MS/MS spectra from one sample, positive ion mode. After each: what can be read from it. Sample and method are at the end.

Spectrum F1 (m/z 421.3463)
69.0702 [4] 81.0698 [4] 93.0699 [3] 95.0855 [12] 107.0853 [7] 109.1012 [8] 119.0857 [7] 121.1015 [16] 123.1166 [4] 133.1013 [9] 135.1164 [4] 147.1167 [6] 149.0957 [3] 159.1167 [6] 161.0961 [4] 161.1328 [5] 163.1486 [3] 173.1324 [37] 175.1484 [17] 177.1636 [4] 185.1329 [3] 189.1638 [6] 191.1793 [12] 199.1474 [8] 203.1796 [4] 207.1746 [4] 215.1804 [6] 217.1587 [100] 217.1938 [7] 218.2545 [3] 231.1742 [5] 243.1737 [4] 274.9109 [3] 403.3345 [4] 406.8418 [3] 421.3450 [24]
Composition C30H45O+; not identified further. Likely class: Prenol lipids. Confidence 0.99. Retention 9.4 min.
Peak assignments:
  81.0698: C6H9+
  95.0855: C7H11+
  107.0853: C8H11+
  109.1012: C8H13+
  119.0857: C9H11+
  123.1166: C9H15+
  133.1013: C10H13+
  135.1164: C10H15+
  147.1167: C11H15+
  159.1167: C12H15+
  161.1328: C12H17+
  173.1324: C13H17+
  175.1484: C13H19+
  189.1638: C14H21+
  191.1793: C14H23+
  199.1474: C15H19+
  217.1587: C15H21O+
  231.1742: C16H23O+
  421.3450: C30H45O+ precursor

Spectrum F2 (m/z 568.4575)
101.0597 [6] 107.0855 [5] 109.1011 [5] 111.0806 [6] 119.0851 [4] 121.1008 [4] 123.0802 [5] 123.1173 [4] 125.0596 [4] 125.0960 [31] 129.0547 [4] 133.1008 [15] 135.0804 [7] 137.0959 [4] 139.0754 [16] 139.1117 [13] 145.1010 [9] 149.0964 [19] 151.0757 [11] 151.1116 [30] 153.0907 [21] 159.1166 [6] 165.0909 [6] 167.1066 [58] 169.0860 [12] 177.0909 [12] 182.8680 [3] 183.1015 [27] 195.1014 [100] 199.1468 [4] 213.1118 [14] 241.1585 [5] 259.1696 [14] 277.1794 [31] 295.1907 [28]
C33H62NO6+; most likely C33H58O6 as [M+NH4]+. No structure assigned. Confidence 0.98. Retention 9.4 min.
Peak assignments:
  101.0597: C5H9O2+
  107.0855: C8H11+
  109.1011: C8H13+
  111.0806: C7H11O+
  123.0802: C8H11O+
  123.1173: C9H15+
  125.0960: C8H13O+
  129.0547: C6H9O3+
  133.1008: C10H13+
  135.0804: C9H11O+
  139.0754: C8H11O2+
  139.1117: C9H15O+
  145.1010: C11H13+
  149.0964: C10H13O+
  151.0757: C9H11O2+
  151.1116: C10H15O+
  153.0907: C9H13O2+
  159.1166: C12H15+
  165.0909: C10H13O2+
  167.1066: C10H15O2+
  169.0860: C9H13O3+
  177.0909: C11H13O2+
  183.1015: C10H15O3+
  195.1014: C11H15O3+
  213.1118: C11H17O4+
  241.1585: C17H21O+
  259.1696: C17H23O2+
  277.1794: C17H25O3+
  295.1907: C17H27O4+

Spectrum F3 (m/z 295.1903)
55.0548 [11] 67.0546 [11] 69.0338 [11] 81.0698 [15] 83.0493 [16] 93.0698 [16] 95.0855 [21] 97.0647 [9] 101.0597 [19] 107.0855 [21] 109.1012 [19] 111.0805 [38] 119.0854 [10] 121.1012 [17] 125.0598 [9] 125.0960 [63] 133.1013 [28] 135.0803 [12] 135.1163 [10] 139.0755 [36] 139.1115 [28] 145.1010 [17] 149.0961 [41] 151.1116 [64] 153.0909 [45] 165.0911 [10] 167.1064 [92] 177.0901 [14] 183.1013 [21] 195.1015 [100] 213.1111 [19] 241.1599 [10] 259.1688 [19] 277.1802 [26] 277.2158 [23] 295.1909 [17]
Composition C17H27O4+; not identified further. Confidence 0.99. Retention 9.4 min.
Peak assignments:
  55.0548: C4H7+
  67.0546: C5H7+
  69.0338: C4H5O+
  81.0698: C6H9+
  83.0493: C5H7O+
  93.0698: C7H9+
  95.0855: C7H11+
  97.0647: C6H9O+
  101.0597: C5H9O2+
  107.0855: C8H11+
  109.1012: C8H13+
  111.0805: C7H11O+
  119.0854: C9H11+
  125.0598: C7H9O2+
  125.0960: C8H13O+
  133.1013: C10H13+
  135.0803: C9H11O+
  135.1163: C10H15+
  139.0755: C8H11O2+
  139.1115: C9H15O+
  145.1010: C11H13+
  149.0961: C10H13O+
  151.1116: C10H15O+
  153.0909: C9H13O2+
  165.0911: C10H13O2+
  167.1064: C10H15O2+
  177.0901: C11H13O2+
  183.1013: C10H15O3+
  195.1015: C11H15O3+
  213.1111: C11H17O4+ (C6H10 lost)
  259.1688: C17H23O2+ (2 H2O lost)
  277.1802: C17H25O3+ (H2O lost)
  295.1909: C17H27O4+ precursor

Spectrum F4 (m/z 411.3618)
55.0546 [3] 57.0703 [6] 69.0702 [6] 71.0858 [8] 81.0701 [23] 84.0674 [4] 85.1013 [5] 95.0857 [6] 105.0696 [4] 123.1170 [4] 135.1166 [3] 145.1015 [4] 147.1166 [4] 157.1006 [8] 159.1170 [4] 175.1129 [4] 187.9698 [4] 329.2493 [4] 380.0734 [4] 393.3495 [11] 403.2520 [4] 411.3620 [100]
Composition C29H47O+; not identified further. Likely class: Steroids and steroid derivatives. Confidence 0.99. Retention 9.6 min.
Peak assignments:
  55.0546: C4H7+
  57.0703: C4H9+
  69.0702: C5H9+
  71.0858: C5H11+
  81.0701: C6H9+
  85.1013: C6H13+
  95.0857: C7H11+
  105.0696: C8H9+
  123.1170: C9H15+
  135.1166: C10H15+
  145.1015: C11H13+
  147.1166: C11H15+
  157.1006: C12H13+
  159.1170: C12H15+
  411.3620: C29H47O+ precursor
Structure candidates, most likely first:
  Stigmasta-3,5-dien-7-one, CCC(CCC(C)C1CCC2C3C(=O)C=C4C=CCCC4(C)C3CCC12C)C(C)C as [M+H]+ 0.30
  CCC(CCC(C)C1CCC2C3CC(=O)C4=CC=CCC4(C)C3CCC12C)C(C)C as [M+H]+ 0.07
  CCC(CCC(C)C1CCC2C3C(=O)C=C4CC(O)CCC4(C)C3CCC12C)C(C)C as [M+H-H2O]+ 0.06
  something else 0.57

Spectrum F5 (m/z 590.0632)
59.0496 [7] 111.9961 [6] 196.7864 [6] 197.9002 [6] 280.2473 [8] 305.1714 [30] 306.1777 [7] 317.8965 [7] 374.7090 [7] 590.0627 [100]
Not annotated. Retention 10.0 min.

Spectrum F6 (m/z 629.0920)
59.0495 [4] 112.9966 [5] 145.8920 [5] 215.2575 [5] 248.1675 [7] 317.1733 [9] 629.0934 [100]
Unknown. Retention 10.4 min.

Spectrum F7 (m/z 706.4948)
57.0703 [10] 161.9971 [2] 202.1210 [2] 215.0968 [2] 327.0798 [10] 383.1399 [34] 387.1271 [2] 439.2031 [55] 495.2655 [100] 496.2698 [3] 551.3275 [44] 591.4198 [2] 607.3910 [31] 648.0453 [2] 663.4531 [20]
Unassigned. Retention 10.7 min.

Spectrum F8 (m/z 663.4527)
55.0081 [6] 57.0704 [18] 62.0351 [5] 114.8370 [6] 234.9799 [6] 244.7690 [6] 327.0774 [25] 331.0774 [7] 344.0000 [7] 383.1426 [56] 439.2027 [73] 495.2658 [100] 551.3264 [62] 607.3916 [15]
No annotation. Retention 10.7 min.

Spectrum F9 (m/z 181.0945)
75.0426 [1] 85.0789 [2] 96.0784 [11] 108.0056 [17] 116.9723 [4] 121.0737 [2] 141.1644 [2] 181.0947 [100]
C7H14N2NaO2+; most likely C7H14N2O2 as [M+Na]+. No structure assigned. Confidence 0.95. Retention 11.7 min.
Peak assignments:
  96.0784: C4H11NNa+ (C3H3NO2 lost)
  108.0056: C3H3NNaO2+ (C4H11N lost)
  121.0737: C5H10N2Na+ (C2H4O2 lost)
  181.0947: C7H14N2NaO2+ precursor
Structure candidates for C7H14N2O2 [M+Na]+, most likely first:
  N-(diethylcarbamoyl)acetamide, CCN(CC)C(=O)NC(C)=O 0.28
  something else 0.72

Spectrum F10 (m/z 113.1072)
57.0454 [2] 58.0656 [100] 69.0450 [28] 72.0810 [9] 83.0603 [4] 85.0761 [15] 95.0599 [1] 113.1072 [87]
C6H13N2+; most likely C6H12N2 as [M+H]+. No structure assigned. Likely class: Organonitrogen compounds. Confidence 0.81. Retention 11.8 min.
Peak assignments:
  58.0656: C3H8N+ (C3H5N lost)
  69.0450: C3H5N2+ (C3H8 lost)
  72.0810: C4H10N+ (C2H3N lost)
  83.0603: C4H7N2+ (C2H6 lost)
  85.0761: C4H9N2+ (C2H4 lost)
  113.1072: C6H13N2+ precursor
Structure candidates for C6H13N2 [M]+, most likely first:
  cyanomethyl-ethyl-dimethylazanium, CC[N+](C)(C)CC#N 0.15
  something else 0.85

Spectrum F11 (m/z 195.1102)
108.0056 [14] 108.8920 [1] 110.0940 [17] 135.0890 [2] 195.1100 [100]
C8H16N2NaO2+; most likely C8H16N2O2 as [M+Na]+. No structure assigned. Confidence 0.98. Retention 11.8 min.
Peak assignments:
  108.0056: C3H3NNaO2+ (C5H13N lost)
  110.0940: C5H13NNa+ (C3H3NO2 lost)
  135.0890: C6H12N2Na+ (C2H4O2 lost)
  195.1100: C8H16N2NaO2+ precursor

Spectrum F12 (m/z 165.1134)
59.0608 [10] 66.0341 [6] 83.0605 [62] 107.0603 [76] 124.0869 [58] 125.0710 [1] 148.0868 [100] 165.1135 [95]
Composition C8H13N4+; not identified further. Confidence 1.00. Retention 11.8 min.
Peak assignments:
  59.0608: C2H7N2+
  66.0341: C4H4N+ (C4H9N3 lost)
  83.0605: C4H7N2+ (C4H6N2 lost)
  107.0603: C6H7N2+ (C2H6N2 lost)
  124.0869: C6H10N3+ (C2H3N lost)
  148.0868: C8H10N3+ (NH3 lost)
  165.1135: C8H13N4+ precursor

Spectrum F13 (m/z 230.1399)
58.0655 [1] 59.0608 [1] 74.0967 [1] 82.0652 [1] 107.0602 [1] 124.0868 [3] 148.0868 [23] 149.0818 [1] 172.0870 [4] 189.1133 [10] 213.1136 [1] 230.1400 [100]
Composition C12H16N5+; not identified further. Likely class: Diazines. Confidence 1.00. Retention 11.8 min.
Peak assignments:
  107.0602: C6H7N2+
  124.0868: C6H10N3+
  148.0868: C8H10N3+ (C4H6N2 lost)
  172.0870: C10H10N3+ (C2H6N2 lost)
  189.1133: C10H13N4+ (C2H3N lost)
  213.1136: C12H13N4+ (NH3 lost)
  230.1400: C12H16N5+ precursor

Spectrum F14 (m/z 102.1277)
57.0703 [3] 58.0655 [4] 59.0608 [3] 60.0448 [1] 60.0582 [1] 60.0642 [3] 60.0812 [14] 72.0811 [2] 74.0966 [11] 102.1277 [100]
Composition C6H16N+; not identified further. Likely class: Organonitrogen compounds. Confidence 1.00. Retention 11.8 min.
Peak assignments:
  57.0703: C4H9+ (C2H7N lost)
  58.0655: C3H8N+ (C3H8 lost)
  60.0812: C3H10N+ (C3H6 lost)
  72.0811: C4H10N+ (C2H6 lost)
  74.0966: C4H12N+ (C2H4 lost)
  102.1277: C6H16N+ precursor

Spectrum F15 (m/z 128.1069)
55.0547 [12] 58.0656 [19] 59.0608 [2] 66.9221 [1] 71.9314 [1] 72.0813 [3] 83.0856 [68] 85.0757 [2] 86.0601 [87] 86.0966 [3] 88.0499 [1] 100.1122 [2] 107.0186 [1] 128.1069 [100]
Composition C7H14NO+; not identified further. Confidence 1.00. Retention 11.8 min.
Peak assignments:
  55.0547: C4H7+ (C3H7NO lost)
  58.0656: C3H8N+ (C4H6O lost)
  83.0856: C6H11+ (CH3NO lost)
  86.0601: C4H8NO+ (C3H6 lost)
  128.1069: C7H14NO+ precursor

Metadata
Source given for the study: environmental samples
Instrument: Q Exactive
Run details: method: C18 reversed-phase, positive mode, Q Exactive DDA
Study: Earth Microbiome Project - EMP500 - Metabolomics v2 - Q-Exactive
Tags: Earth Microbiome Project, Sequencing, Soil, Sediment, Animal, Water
